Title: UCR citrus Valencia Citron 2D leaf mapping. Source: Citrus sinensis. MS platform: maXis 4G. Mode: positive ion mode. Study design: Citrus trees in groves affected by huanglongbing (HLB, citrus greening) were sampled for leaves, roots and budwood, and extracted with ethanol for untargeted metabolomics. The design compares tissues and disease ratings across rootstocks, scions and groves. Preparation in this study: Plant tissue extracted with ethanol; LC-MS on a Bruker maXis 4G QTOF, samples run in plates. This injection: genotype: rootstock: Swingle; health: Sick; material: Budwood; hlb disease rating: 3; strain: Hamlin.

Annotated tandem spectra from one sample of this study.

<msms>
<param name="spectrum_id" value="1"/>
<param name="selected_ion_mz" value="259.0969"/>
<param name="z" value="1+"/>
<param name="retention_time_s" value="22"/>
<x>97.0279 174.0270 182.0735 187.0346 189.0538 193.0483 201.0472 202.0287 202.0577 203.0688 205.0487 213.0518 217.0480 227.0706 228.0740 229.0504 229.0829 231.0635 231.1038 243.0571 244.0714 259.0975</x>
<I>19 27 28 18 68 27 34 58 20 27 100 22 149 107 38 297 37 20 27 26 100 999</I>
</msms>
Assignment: Ion formula C15H15O4+; adduct and structure open. (p = 0.99).
Annotated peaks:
  259.0975 = C15H15O4+ (precursor)
  231.0635 = C13H11O4+ loss of C2H4
  229.0504 = C13H9O4+ loss of C2H6
  227.0706 = C14H11O3+ loss of CH4O
  217.0480 = C12H9O4+ loss of C3H6
  205.0487 = C11H9O4+ loss of C4H6
  203.0688 = C12H11O3+ loss of C3H4O
  193.0483 = C10H9O4+ loss of C5H6
  189.0538 = C11H9O3+ loss of C4H6O
  97.0279 = C5H5O2+ loss of C10H10O2

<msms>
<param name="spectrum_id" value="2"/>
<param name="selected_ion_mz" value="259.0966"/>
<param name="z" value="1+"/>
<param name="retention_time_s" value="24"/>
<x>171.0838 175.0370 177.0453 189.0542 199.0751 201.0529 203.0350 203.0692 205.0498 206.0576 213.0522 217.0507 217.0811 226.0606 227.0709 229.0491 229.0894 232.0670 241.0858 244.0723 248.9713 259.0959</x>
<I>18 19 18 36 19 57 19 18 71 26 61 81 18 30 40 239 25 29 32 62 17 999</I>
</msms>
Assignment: Ion formula C15H15O4+; adduct and structure open. (p = 1.00).
Annotated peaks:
  259.0959 = C15H15O4+ (precursor)
  241.0858 = C15H13O3+ loss of H2O
  229.0491 = C13H9O4+ loss of C2H6
  227.0709 = C14H11O3+ loss of CH4O
  217.0507 = C12H9O4+ loss of C3H6
  205.0498 = C11H9O4+ loss of C4H6
  203.0692 = C12H11O3+ loss of C3H4O
  203.0350 = C11H7O4+ loss of C4H8
  201.0529 = C12H9O3+ loss of C3H6O
  199.0751 = C13H11O2+ loss of C2H4O2
  189.0542 = C11H9O3+ loss of C4H6O

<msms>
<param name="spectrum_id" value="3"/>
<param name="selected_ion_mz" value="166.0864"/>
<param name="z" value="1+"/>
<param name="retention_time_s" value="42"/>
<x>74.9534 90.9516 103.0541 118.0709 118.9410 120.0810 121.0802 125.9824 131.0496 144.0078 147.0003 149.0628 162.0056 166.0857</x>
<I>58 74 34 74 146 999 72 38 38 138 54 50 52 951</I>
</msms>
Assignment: Ion formula C9H12NO2+; adduct and structure open. (p = 1.00).
Possible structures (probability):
  Cinnamic acid, O=C(O)C=Cc1ccccc1 as [M+NH4]+: 0.30
  Phenylalanine, NC(Cc1ccccc1)C(=O)O as [M+H]+: 0.12
  other: 0.58
Annotated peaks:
  166.0857 = C9H12NO2+ (precursor)
  120.0810 = C8H10N+ loss of CH2O2

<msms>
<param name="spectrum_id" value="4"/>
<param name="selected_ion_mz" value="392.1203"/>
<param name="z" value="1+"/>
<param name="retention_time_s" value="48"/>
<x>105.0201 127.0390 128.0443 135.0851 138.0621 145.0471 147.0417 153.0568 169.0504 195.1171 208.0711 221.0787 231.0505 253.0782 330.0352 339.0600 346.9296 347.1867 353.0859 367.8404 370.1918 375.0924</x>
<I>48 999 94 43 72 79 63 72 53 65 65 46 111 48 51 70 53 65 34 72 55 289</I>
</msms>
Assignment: C15H22NO11+; most likely C15H18O11 as [M+NH4]+. No structure assigned. (p = 0.94).
Possible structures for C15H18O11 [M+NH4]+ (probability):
  O=C(O)CC(=O)OCC1OC(Oc2cc(O)cc(O)c2)C(O)C(O)C1O (in silico): 0.18
  other: 0.82
Annotated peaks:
  375.0924 = C15H19O11+ loss of NH3
  231.0505 = C9H11O7+ loss of C6H11NO4
  169.0504 = C8H9O4+
  127.0390 = C6H7O3+

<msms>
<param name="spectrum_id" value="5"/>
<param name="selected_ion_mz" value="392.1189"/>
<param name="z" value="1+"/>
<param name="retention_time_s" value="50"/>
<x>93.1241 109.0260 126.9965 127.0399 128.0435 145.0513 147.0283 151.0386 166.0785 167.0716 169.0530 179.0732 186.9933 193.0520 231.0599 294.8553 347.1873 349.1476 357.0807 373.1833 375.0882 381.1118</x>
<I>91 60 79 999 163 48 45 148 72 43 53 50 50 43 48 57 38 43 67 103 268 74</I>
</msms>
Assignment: C15H22NO11+; most likely C15H18O11 as [M+NH4]+. No structure assigned. (p = 0.94).
Possible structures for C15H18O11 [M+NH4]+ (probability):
  O=C(O)CC(=O)OCC1OC(Oc2cc(O)cc(O)c2)C(O)C(O)C1O (in silico): 0.18
  other: 0.82
Annotated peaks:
  357.0807 = C15H17O10+ loss of H2O + NH3
  167.0716 = C9H11O3+
  151.0386 = C8H7O3+
  147.0283 = C5H7O5+
  127.0399 = C6H7O3+

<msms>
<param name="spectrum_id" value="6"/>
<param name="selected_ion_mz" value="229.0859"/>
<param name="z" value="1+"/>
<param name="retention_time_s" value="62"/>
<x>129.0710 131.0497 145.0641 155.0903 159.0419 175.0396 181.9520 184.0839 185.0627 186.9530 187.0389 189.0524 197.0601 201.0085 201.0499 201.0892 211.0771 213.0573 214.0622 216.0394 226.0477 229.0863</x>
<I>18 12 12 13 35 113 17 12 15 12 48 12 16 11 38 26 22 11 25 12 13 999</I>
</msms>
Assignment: Ion formula C14H13O3+; adduct and structure open. (p = 0.99).
Possible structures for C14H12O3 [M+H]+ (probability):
  2,2-dimethylpyrano[2,3-b]chromen-5-one, CC1(C)C=Cc2c(oc3ccccc3c2=O)O1: 0.14
  Seselin, CC1(C)C=Cc2c(ccc3ccc(=O)oc23)O1: 0.08
  other: 0.78
Annotated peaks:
  229.0863 = C14H13O3+ (precursor)
  211.0771 = C14H11O2+ loss of H2O
  201.0892 = C13H13O2+ loss of CO
  197.0601 = C13H9O2+ loss of CH4O
  187.0389 = C11H7O3+ loss of C3H6
  175.0396 = C10H7O3+ loss of C4H6
  145.0641 = C10H9O+ loss of C4H4O2
  131.0497 = C9H7O+ loss of C5H6O2
  129.0710 = C10H9+ loss of C4H4O3

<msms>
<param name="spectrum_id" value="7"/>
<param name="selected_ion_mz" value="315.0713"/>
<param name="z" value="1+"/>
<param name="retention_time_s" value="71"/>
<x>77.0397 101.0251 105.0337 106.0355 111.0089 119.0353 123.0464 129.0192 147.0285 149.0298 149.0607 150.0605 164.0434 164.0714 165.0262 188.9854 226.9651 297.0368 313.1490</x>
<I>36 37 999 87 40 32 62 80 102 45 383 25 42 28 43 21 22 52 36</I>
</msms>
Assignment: Ion formula C13H15O9+; adduct and structure open. This ion alone may not settle the call. (p = 0.94).
Annotated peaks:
  149.0607 = C9H9O2+ loss of C4H6O7
  147.0285 = C5H7O5+ loss of C8H8O4
  129.0192 = C5H5O4+ loss of C8H10O5
  111.0089 = C5H3O3+
  105.0337 = C7H5O+

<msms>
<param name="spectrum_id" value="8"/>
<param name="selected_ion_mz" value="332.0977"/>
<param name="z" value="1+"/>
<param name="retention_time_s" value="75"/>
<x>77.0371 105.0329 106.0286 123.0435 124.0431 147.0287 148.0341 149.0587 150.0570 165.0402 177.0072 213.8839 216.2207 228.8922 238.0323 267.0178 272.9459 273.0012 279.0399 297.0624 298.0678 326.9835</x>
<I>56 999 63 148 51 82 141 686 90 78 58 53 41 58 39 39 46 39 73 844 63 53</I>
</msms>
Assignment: C13H18NO9+; most likely C13H14O9 as [M+NH4]+. No structure assigned. (p = 0.94).
Possible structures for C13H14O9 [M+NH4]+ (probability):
  2-benzoyloxy-3,4,5-trihydroxyhexanedioic acid, O=C(OC(C(=O)O)C(O)C(O)C(O)C(=O)O)c1ccccc1: 0.50
  O=C(OC(C(O)C(=O)O)C(O)C(O)C(=O)O)c1ccccc1 (in silico): 0.04
  other: 0.46
Annotated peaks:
  297.0624 = C13H13O8+ loss of H2O + NH3
  165.0402 = C5H9O6+ loss of C8H9NO3
  149.0587 = C9H9O2+ loss of C4H9NO7
  147.0287 = C5H7O5+ loss of C8H11NO4
  123.0435 = C7H7O2+
  105.0329 = C7H5O+
  77.0371 = C6H5+

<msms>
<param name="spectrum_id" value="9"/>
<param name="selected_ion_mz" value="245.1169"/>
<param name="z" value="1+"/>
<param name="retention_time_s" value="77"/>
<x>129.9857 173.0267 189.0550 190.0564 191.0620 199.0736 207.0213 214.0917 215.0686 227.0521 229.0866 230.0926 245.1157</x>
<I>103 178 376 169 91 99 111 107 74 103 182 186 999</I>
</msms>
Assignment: Ion formula C15H17O3+; adduct and structure open. (p = 0.96).
Possible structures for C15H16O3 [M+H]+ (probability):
  Osthole, COc1ccc2ccc(=O)oc2c1CC=C(C)C: 0.34
  other: 0.66
Annotated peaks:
  245.1157 = C15H17O3+ (precursor)
  229.0866 = C14H13O3+ loss of CH4
  215.0686 = C13H11O3+ loss of C2H6
  199.0736 = C13H11O2+ loss of C2H6O
  189.0550 = C11H9O3+ loss of C4H8

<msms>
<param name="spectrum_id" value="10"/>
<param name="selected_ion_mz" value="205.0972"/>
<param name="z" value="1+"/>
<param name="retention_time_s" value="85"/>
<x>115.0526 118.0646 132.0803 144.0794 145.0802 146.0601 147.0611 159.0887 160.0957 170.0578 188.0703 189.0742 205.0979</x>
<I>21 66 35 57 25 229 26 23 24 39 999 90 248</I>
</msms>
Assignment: C11H12N2O2, seen as [M+H]+. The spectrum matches Tryptophan, NC(Cc1c[nH]c2ccccc12)C(=O)O (MSI level 2). The spectrum does not separate it from O=C(O)CNCc1c[nH]c2ccccc12.
Annotated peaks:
  205.0979 = C11H13N2O2+ (precursor)
  188.0703 = C11H10NO2+ loss of NH3
  146.0601 = C9H8NO+ loss of C2H5NO
  144.0794 = C10H10N+ loss of CH3NO2
  132.0803 = C9H10N+ loss of C2H3NO2
  118.0646 = C8H8N+ loss of C3H5NO2

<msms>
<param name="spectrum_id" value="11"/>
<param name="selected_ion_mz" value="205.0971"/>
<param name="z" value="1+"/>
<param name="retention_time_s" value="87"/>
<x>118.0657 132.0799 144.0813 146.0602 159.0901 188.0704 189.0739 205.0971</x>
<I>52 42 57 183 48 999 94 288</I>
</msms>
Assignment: [M+H]+, C11H12N2O2, NC(Cc1c[nH]c2ccccc12)C(=O)O, Tryptophan [level 2] Ambiguous: O=C(O)CNCc1c[nH]c2ccccc12 fits too.
Annotated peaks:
  205.0971 = C11H13N2O2+ (precursor)
  188.0704 = C11H10NO2+ loss of NH3
  146.0602 = C9H8NO+ loss of C2H5NO
  144.0813 = C10H10N+ loss of CH3NO2
  132.0799 = C9H10N+ loss of C2H3NO2
  118.0657 = C8H8N+ loss of C3H5NO2

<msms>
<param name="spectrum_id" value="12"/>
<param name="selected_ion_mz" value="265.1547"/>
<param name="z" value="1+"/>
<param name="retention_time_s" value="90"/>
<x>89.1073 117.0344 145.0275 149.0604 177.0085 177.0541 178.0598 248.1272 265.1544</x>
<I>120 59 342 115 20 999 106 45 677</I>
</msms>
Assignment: C14H20N2O3, seen as [M+H]+. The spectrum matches Feruloylputrescine, COc1cc(C=CC(=O)NCCCCN)ccc1O (MSI level 2).
Annotated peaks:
  265.1544 = C14H21N2O3+ (precursor)
  248.1272 = C14H18NO3+ loss of NH3
  177.0541 = C10H9O3+ feruloyl acylium
  149.0604 = C9H9O2+ (piece *C=Cc1ccc(O)c(OC)c1)
  145.0275 = C9H5O2+ loss of C5H16N2O
  117.0344 = C8H5O+ loss of C6H16N2O2
  89.1073 = C4H13N2+ (piece *NCCCCN)

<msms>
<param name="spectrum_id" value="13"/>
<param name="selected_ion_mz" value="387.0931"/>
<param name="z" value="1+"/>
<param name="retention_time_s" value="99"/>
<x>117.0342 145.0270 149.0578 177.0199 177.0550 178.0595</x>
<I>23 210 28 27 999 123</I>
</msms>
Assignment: C16H19O11+; most likely C16H18O11 as [M+H]+. No structure assigned. (p = 0.97).
Possible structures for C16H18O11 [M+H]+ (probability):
  O-Feruloylgalactaric acid, COc1cc(C=CC(=O)OC(C(=O)O)C(O)C(O)C(O)C(=O)O)ccc1O: 0.30
  other: 0.70
Annotated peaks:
  177.0550 = C10H9O3+
  145.0270 = C9H5O2+

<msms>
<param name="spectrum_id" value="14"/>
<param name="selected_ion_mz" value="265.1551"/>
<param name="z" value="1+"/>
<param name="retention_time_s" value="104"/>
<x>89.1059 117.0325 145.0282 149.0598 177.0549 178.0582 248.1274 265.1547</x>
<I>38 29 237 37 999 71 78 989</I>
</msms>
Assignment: [M+H]+, C14H20N2O3, COc1cc(C=CC(=O)NCCCCN)ccc1O, Feruloylputrescine [level 2].
Annotated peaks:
  265.1547 = C14H21N2O3+ (precursor)
  248.1274 = C14H18NO3+ loss of NH3
  177.0549 = C10H9O3+ feruloyl acylium
  149.0598 = C9H9O2+ (piece *C=Cc1ccc(O)c(OC)c1)
  145.0282 = C9H5O2+ loss of C5H16N2O
  117.0325 = C8H5O+ loss of C6H16N2O2
  89.1059 = C4H13N2+ (piece *NCCCCN)

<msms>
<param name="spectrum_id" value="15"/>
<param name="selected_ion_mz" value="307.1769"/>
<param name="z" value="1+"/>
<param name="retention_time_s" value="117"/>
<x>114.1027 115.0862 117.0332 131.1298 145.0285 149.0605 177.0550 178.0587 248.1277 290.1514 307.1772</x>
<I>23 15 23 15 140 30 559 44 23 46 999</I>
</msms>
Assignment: Feruloyl agmatine, C15H22N4O3, [M+H]+, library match (level 2). SMILES COc1cc(C=CC(=O)NCCCCN=C(N)N)ccc1O.
Annotated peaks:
  307.1772 = C15H23N4O3+ (precursor)
  290.1514 = C15H20N3O3+ loss of NH3
  248.1277 = C14H18NO3+ (piece *CCCCNC(=O)C=Cc1ccc(O)c(OC)c1)
  177.0550 = C10H9O3+ feruloyl acylium
  149.0605 = C9H9O2+ (piece *C=Cc1ccc(O)c(OC)c1)
  145.0285 = C9H5O2+ loss of C6H18N4O
  131.1298 = C5H15N4+ (piece *NCCCCN=C(N)N)
  117.0332 = C8H5O+ loss of C7H18N4O2
  115.0862 = C5H11N2O+ loss of C10H12N2O2
  114.1027 = C5H12N3+ (piece *CCCCN=C(N)N)

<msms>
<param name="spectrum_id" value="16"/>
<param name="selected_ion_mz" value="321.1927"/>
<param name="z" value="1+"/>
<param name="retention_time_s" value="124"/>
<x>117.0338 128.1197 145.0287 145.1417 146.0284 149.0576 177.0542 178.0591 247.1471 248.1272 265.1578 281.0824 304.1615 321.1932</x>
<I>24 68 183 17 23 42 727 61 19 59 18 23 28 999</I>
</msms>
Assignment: C16H25N4O3+; most likely C16H24N4O3 as [M+H]+. No structure assigned. (p = 0.97).
Possible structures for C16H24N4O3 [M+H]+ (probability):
  CN=C(N)NCCCCNC(=O)C=Cc1ccc(O)c(OC)c1 (in silico): 0.20
  other: 0.80
Annotated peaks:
  321.1932 = C16H25N4O3+ (precursor)
  248.1272 = C14H18NO3+ loss of C2H7N3
  177.0542 = C10H9O3+ loss of C6H16N4
  145.0287 = C9H5O2+ loss of C7H20N4O

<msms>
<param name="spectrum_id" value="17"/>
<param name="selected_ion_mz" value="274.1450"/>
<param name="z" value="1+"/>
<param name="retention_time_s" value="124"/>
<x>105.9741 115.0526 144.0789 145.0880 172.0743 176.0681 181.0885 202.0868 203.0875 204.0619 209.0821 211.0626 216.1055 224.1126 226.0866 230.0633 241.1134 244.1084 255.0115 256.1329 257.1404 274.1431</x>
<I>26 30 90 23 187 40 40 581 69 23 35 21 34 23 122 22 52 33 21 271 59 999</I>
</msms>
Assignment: C16H20NO3+; most likely C16H19NO3 as [M+H]+. No structure assigned. Class: Quinolines and derivatives. (p = 0.90).
Possible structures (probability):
  COc1c(CC2OC2(C)C)c(=O)n(C)c2ccccc12 as [M+H]+: 0.14
  Edulinine, COc1c(CC(O)C(C)(C)O)c(=O)n(C)c2ccccc12 as [M+H-H2O]+: 0.11
  Orijanone, COc1c(CC(=O)C(C)C)c(=O)n(C)c2ccccc12 as [M+H]+: 0.11
  COc1c2c(nc3c(C)cccc13)OC(C(C)(C)O)C2 as [M+H]+ (in silico): 0.06
  other: 0.58
Annotated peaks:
  274.1431 = C16H20NO3+ (precursor)
  256.1329 = C16H18NO2+ loss of H2O
  226.0866 = C14H12NO2+ loss of C2H8O
  202.0868 = C12H12NO2+ loss of C4H8O
  172.0743 = C11H10NO+ loss of C5H10O2

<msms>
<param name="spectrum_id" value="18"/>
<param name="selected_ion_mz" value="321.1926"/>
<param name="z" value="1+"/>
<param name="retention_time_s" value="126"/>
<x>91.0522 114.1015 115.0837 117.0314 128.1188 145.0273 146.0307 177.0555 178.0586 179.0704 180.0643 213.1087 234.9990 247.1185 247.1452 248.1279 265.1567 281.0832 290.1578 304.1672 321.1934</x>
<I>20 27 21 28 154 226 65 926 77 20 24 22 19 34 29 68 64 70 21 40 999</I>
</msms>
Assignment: Level 3: related to the [M+H]+ ion of Feruloyl agmatine, COc1cc(C=CC(=O)NCCCCN=C(N)N)ccc1O, with +CH2 (+14.0157 Da). Likely C16H24N4O3, observed as [M+H]+. The link is tentative.
Annotated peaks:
  321.1934 = C16H25N4O3+ (precursor)
  304.1672 = C16H22N3O3+ loss of NH3
  248.1279 = C14H18NO3+ loss of C2H7N3
  247.1452 = C14H19N2O2+ loss of C2H6N2O
  177.0555 = C10H9O3+ loss of C6H16N4
  128.1188 = C6H14N3+ loss of C10H11NO3
  114.1015 = C5H12N3+

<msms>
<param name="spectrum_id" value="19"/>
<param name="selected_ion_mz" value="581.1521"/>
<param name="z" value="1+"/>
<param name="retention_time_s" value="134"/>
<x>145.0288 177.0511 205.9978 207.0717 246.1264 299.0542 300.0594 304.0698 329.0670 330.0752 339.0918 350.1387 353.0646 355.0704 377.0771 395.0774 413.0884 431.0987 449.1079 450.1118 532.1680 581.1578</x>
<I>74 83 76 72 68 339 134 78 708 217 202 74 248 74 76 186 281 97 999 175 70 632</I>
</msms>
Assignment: Tentative: 2''-O-beta-D-Xylopyranosylorientin (C26H28O15, [M+H]+), O=c1cc(-c2ccc(O)c(O)c2)oc2c(C3OC(CO)C(O)C(O)C3OC3OCC(O)C(O)C3O)c(O)cc(O)c12, or a close isomer.
Annotated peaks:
  449.1079 = C21H21O11+ loss of C5H8O4
  431.0987 = C21H19O10+ loss of C5H10O5
  413.0884 = C21H17O9+ loss of C5H12O6
  353.0646 = C19H13O7+
  329.0670 = C17H13O7+
  299.0542 = C16H11O6+

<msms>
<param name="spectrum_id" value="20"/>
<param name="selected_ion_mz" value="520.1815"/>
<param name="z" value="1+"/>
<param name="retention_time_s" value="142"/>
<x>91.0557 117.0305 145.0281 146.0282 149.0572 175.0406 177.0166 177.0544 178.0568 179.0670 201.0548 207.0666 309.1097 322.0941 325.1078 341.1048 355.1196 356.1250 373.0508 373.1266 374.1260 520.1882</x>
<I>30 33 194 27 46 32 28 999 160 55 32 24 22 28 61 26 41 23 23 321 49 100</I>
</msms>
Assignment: Ion formula C25H30NO11+; adduct and structure open. (p = 0.97).
Annotated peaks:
  374.1260 = C19H20NO7+ loss of C6H10O4
  373.1266 = C20H21O7+ loss of C5H9NO4
  355.1196 = C20H19O6+ loss of C5H11NO5
  325.1078 = C19H17O5+ loss of C6H13NO6
  177.0544 = C10H9O3+
  145.0281 = C9H5O2+

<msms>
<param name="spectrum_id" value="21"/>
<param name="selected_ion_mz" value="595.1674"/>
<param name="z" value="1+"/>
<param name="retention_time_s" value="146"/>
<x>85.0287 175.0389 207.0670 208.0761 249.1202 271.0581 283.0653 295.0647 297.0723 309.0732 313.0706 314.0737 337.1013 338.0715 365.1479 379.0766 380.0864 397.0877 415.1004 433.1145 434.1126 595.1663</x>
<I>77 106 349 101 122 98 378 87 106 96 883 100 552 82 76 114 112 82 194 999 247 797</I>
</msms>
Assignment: Ion formula C27H31O15+; adduct and structure open. (p = 1.00).
Annotated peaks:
  595.1663 = C27H31O15+ (precursor)
  433.1145 = C21H21O10+ loss of C6H10O5
  415.1004 = C21H19O9+ loss of C6H12O6
  313.0706 = C17H13O6+
  309.0732 = C18H13O5+
  295.0647 = C10H15O10+
  283.0653 = C9H15O10+
  271.0581 = C15H11O5+
  207.0670 = C11H11O4+
  175.0389 = C10H7O3+
  85.0287 = C4H5O2+

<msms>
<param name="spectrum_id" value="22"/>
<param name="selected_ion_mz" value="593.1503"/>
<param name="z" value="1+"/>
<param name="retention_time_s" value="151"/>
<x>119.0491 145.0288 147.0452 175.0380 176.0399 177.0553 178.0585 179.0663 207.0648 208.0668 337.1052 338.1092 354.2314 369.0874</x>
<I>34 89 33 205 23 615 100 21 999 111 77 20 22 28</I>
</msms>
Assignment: C27H29O15+; most likely C27H28O15 as [M+H]+. No structure assigned. (p = 0.96).
Annotated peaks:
  337.1052 = C20H17O5+
  207.0648 = C11H11O4+
  177.0553 = C10H9O3+
  175.0380 = C10H7O3+
  145.0288 = C9H5O2+

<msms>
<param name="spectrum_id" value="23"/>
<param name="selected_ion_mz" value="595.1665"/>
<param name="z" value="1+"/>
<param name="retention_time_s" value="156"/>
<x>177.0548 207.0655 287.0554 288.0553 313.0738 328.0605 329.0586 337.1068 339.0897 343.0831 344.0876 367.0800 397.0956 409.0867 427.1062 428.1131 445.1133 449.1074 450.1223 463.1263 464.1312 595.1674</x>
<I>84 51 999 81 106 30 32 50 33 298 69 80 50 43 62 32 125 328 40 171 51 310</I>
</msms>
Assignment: Ion formula C27H31O15+; adduct and structure open. Class: Flavonoids. (p = 1.00).
Annotated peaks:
  595.1674 = C27H31O15+ (precursor)
  463.1263 = C22H23O11+ loss of C5H8O4
  449.1074 = C21H21O11+ loss of C6H10O4
  445.1133 = C22H21O10+ loss of C5H10O5
  367.0800 = C20H15O7+
  343.0831 = C18H15O7+
  337.1068 = C20H17O5+
  313.0738 = C10H17O11+
  287.0554 = C15H11O6+
  207.0655 = C11H11O4+
  177.0548 = C10H9O3+

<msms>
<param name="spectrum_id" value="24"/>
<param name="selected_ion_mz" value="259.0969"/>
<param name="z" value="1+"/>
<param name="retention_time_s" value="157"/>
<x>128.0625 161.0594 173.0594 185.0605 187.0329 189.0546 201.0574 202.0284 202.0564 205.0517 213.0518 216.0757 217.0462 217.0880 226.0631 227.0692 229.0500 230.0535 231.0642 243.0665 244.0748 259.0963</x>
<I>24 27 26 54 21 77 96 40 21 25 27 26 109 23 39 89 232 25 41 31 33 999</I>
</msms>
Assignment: Ion formula C15H15O4+; adduct and structure open. Possibly formed in the source. (p = 1.00).
Annotated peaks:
  259.0963 = C15H15O4+ (precursor)
  243.0665 = C14H11O4+ loss of CH4
  231.0642 = C13H11O4+ loss of C2H4
  229.0500 = C13H9O4+ loss of C2H6
  227.0692 = C14H11O3+ loss of CH4O
  217.0880 = C13H13O3+ loss of C2H2O
  189.0546 = C11H9O3+ loss of C4H6O
  185.0605 = C12H9O2+ loss of C3H6O2
  173.0594 = C11H9O2+ loss of C4H6O2
  161.0594 = C10H9O2+ loss of C5H6O2

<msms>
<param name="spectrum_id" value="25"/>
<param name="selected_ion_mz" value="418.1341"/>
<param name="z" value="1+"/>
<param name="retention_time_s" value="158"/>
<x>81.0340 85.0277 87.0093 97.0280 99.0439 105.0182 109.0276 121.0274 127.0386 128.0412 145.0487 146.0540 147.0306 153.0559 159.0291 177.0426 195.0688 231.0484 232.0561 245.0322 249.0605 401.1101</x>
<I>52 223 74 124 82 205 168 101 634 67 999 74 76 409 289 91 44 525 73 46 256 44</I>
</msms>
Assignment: C17H24NO11+; most likely C17H20O11 as [M+NH4]+. No structure assigned. (p = 0.98).
Possible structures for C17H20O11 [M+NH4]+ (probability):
  COC(=O)c1ccccc1OC1OC(COC(=O)CC(=O)O)C(O)C(O)C1O (in silico): 0.11
  other: 0.89
Annotated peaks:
  401.1101 = C17H21O11+ loss of NH3
  249.0605 = C9H13O8+ loss of C8H11NO3
  231.0484 = C9H11O7+ loss of C8H13NO4
  159.0291 = C6H7O5+
  153.0559 = C8H9O3+
  145.0487 = C6H9O4+
  127.0386 = C6H7O3+
  121.0274 = C7H5O2+
  109.0276 = C6H5O2+
  105.0182 = C3H5O4+
  99.0439 = C5H7O2+
  97.0280 = C5H5O2+
  85.0277 = C4H5O2+
  81.0340 = C5H5O+
